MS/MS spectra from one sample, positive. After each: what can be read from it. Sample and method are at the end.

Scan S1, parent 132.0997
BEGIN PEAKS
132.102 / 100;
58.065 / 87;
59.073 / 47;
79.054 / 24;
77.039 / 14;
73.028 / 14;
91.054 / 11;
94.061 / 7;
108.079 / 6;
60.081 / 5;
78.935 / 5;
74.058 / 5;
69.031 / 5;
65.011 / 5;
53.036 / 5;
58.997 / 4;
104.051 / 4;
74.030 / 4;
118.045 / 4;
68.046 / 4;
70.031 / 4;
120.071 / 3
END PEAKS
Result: Ion formula C6H14NO2+; adduct and structure open. Observed at 0.7 min.
Peak formulas, by exact mass: 132.102: C6H14NO2+ (precursor); 79.054: C6H7+ loss of 2 H2O + NH3; 73.028: C3H5O2+ loss of C3H9N; 60.081: C3H10N+ loss of C3H4O2; 58.065: C3H8N+ loss of C3H6O2
Ranked candidates: 0.18 (2-hydroxy-3-oxopropyl)-trimethylazanium, C[N+](C)(C)CC(O)C=O as [M]+; 0.14 Beta-alanine betaine, C[N+](C)(C)CCC(=O)[O-] as [M+H]+; 0.68 other

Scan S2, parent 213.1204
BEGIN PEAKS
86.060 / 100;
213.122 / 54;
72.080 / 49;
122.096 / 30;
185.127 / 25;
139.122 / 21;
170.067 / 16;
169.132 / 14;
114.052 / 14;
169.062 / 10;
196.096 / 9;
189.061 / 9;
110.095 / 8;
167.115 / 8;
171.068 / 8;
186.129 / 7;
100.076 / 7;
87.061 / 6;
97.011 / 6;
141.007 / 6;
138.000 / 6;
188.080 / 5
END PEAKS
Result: C10H17N2O3+; most likely C10H16N2O3 as [M+H]+. No structure assigned. Observed at 0.7 min.
Peak formulas, by exact mass: 213.122: C10H17N2O3+ (precursor); 196.096: C10H14NO3+ loss of NH3; 185.127: C9H17N2O2+ loss of CO; 169.132: C9H17N2O+ loss of CO2; 169.062: C7H9N2O3+ loss of C3H8; 139.122: C8H15N2+ loss of C2H2O3; 122.096: C8H12N+ loss of C2H5NO3; 110.095: C7H12N+; 100.076: C5H10NO+; 86.060: C4H8NO+; 72.080: C4H10N+
Ranked candidates for C10H16N2O3 [M+H]+: 0.48 CC(C)C1NC(=O)C2CC(O)CN2C1=O; 0.06 CC(C)C1NC(=O)C2C(O)CCN2C1=O; 0.46 other

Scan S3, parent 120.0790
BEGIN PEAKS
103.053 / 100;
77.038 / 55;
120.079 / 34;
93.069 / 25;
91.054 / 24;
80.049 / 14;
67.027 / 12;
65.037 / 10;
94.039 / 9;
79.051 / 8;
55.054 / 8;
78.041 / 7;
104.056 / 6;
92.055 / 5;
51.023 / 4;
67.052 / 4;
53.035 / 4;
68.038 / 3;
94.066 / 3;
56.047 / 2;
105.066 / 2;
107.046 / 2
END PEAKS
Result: Ion formula C8H10N+; adduct and structure open. Observed at 1.6 min.
Peak formulas, by exact mass: 120.079: C8H10N+ (precursor); 103.053: C8H7+ loss of NH3; 93.069: C7H9+ loss of HCN; 91.054: C7H7+ loss of CH3N; 80.049: C5H6N+ loss of C3H4; 77.038: C6H5+ loss of C2H5N; 55.054: C4H7+ loss of C4H3N; 51.023: C4H3+ loss of C4H7N

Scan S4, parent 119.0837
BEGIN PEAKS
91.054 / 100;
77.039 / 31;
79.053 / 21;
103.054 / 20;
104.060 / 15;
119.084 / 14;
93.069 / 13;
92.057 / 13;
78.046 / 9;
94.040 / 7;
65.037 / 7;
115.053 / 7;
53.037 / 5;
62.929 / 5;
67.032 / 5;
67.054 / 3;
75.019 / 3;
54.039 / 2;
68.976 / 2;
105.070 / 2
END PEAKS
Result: Ion formula C9H11+; adduct and structure open. Observed at 2.1 min.
Peak formulas, by exact mass: 119.084: C9H11+ (precursor); 103.054: C8H7+ loss of CH4; 93.069: C7H9+ loss of C2H2; 91.054: C7H7+ loss of C2H4; 79.053: C6H7+ loss of C3H4; 77.039: C6H5+ loss of C3H6; 65.037: C5H5+ loss of C4H6; 53.037: C4H5+ loss of C5H6

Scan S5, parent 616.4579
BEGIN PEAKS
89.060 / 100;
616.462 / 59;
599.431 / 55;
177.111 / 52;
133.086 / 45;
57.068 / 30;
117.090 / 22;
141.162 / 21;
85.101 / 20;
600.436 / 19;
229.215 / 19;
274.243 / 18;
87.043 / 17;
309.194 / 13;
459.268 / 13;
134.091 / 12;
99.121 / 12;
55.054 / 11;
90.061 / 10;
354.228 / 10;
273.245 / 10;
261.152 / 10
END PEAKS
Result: C30H66NO11+; most likely C30H62O11 as [M+NH4]+. No structure assigned. Likely class: Organooxygen compounds. Observed at 2.3 min.
Peak formulas, by exact mass: 616.462: C30H66NO11+ (precursor); 599.431: C30H63O11+ loss of NH3; 229.215: C14H29O2+; 177.111: C8H17O4+; 141.162: C10H21+; 133.086: C6H13O3+; 117.090: C6H13O2+; 89.060: C4H9O2+; 87.043: C4H7O2+; 85.101: C6H13+; 57.068: C4H9+; 55.054: C4H7+
Ranked candidates for C30H62O11 [M+NH4]+: 0.46 CCCCCCCCCCOCCOCCOCCOCCOCCOCCOCCOCCOCCOCCO; 0.54 other

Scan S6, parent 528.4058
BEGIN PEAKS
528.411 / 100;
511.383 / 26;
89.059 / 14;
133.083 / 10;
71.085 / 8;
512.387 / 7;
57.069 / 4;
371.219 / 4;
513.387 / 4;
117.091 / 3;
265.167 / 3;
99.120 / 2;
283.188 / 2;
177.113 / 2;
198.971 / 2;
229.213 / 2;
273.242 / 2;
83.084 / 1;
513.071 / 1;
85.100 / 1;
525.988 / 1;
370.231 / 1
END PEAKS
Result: C26H58NO9+; most likely C26H54O9 as [M+NH4]+. No structure assigned. Observed at 2.3 min.
Peak formulas, by exact mass: 528.411: C26H58NO9+ (precursor); 511.383: C26H55O9+ loss of NH3; 283.188: C16H27O4+; 273.242: C16H33O3+; 177.113: C8H17O4+; 117.091: C6H13O2+; 89.059: C4H9O2+; 85.100: C6H13+; 83.084: C6H11+; 71.085: C5H11+; 57.069: C4H9+
Ranked candidates for C26H54O9 [M+NH4]+: 0.49 CCCCCCCCCCOCCOCCOCCOCCOCCOCCOCCOCCO; 0.05 CC(C)CCCCCCCOCCOCCOCCOCCOCCOCCOCCOCCO; 0.46 other

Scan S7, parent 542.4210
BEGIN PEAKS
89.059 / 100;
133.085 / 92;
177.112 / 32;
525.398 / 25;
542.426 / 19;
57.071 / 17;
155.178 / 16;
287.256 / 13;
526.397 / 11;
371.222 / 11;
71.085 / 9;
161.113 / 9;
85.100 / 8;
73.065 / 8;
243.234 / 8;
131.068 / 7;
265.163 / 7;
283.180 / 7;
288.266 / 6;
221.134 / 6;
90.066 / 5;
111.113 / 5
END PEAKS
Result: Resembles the [M+NH4]+ spectrum of Polidocanol (CCCCCCCCCCCCOCCOCCOCCOCCOCCOCCOCCOCCOCCO, m/z 600.4681); the precursor differs by -C3H6O. (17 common, 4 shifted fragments) Likely C27H56O9, observed as [M+NH4]+. The scaffold is a hypothesis. Observed at 2.5 min.
Peak formulas, by exact mass: 542.426: C27H60NO9+ (precursor); 525.398: C27H57O9+ loss of NH3; 265.163: C12H25O6+; 221.134: C17H17+; 177.112: C8H17O4+; 155.178: C11H23+; 133.085: C6H13O3+; 89.059: C4H9O2+; 85.100: C6H13+; 73.065: C4H9O+; 71.085: C5H11+; 57.071: C4H9+

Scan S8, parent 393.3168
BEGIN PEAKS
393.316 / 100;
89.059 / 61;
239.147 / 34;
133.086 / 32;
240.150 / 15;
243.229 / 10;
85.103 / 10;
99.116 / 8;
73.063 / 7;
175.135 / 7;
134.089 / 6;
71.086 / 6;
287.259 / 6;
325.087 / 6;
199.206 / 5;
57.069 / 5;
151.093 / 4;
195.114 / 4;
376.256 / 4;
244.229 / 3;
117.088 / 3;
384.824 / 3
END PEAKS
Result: C21H45O6+; most likely C21H44O6 as [M+H]+. No structure assigned. Likely class: Organooxygen compounds. Observed at 2.5 min.
Peak formulas, by exact mass: 393.316: C21H45O6+ (precursor); 287.259: C17H35O3+; 243.229: C15H31O2+; 239.147: C10H23O6+; 199.206: C13H27O+; 99.116: C7H15+; 73.063: C4H9O+; 71.086: C5H11+; 57.069: C4H9+
Ranked candidates for C21H44O6 [M+H]+: 0.46 2-[2-[2-[2-(2-undecoxyethoxy)ethoxy]ethoxy]ethoxy]ethanol, CCCCCCCCCCCOCCOCCOCCOCCOCCO; 0.08 CC(C)CCCCCCCCOCCOCCOCCOCCOCCO; 0.46 other

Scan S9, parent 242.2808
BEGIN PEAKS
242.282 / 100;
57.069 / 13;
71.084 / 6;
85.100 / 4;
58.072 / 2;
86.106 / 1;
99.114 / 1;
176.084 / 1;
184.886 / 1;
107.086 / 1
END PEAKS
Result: Ion formula C16H36N+; adduct and structure open. Observed at 2.6 min.
Peak formulas, by exact mass: 242.282: C16H36N+ (precursor); 85.100: C6H13+; 71.084: C5H11+; 57.069: C4H9+

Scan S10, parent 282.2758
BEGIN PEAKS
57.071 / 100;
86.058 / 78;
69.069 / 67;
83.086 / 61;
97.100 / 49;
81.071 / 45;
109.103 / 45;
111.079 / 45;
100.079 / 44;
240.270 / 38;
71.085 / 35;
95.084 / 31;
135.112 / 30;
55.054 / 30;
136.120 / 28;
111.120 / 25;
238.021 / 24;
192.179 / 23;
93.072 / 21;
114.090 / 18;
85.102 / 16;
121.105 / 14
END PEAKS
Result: Ion formula C18H36NO+; adduct and structure open. Observed at 3.0 min.
Peak formulas, by exact mass: 114.090: C6H12NO+; 111.079: C7H11O+; 97.100: C7H13+; 95.084: C7H11+; 86.058: C4H8NO+; 85.102: C6H13+; 83.086: C6H11+; 81.071: C6H9+; 71.085: C5H11+; 69.069: C5H9+; 57.071: C4H9+; 55.054: C4H7+

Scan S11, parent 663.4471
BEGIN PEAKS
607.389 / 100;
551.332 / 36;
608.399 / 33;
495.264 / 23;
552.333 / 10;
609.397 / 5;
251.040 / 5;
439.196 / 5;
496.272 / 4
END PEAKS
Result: Formula C42H63O4P, ion [M+H]+. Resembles Tris(2,4-di-tert-butylphenyl)phosphate (CC(C)(C)c1ccc(OP(=O)(Oc2ccc(C(C)(C)C)cc2C(C)(C)C)Oc2ccc(C(C)(C)C)cc2C(C)(C)C)c(C(C)(C)C)c1) but not peak for peak; possibly an isomer. Observed at 3.8 min.
Peak formulas, by exact mass: 607.389: C38H56O4P+ loss of C4H8; 551.332: C34H48O4P+; 495.264: C30H40O4P+

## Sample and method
Source: Antarctic bacteria
MS platform: Agilent QTOF
Medium: YEME
Treatment: sodium nitroprusside (SNP)
Project: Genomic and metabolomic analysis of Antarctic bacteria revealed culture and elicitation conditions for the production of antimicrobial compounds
